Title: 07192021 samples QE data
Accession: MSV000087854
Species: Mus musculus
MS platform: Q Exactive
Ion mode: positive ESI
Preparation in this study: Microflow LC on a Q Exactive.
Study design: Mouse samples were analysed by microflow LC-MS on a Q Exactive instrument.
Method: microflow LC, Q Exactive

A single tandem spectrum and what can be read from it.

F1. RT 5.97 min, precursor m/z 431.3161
LARGE [above 10% of base peak] at m/z 81.071 [C6H9+] 90.977 101.060 [C5H9O2+] 158.964 159.117 [C12H15+] 226.952 253.195 [C19H25+ loss of C8H18O4] 255.211 [C19H27+ loss of C8H16O4] 271.206 [C19H27O+ loss of C8H16O3] 273.221 [C19H29O+ loss of C8H14O3] 285.257 395.295 [C27H39O2+ loss of 2 H2O] 413.306 [C27H41O3+ loss of H2O] 431.320 [C27H43O4+ (precursor)].
-> The ion is C27H43O4+. This ion alone may not settle the call. (p = 0.94)
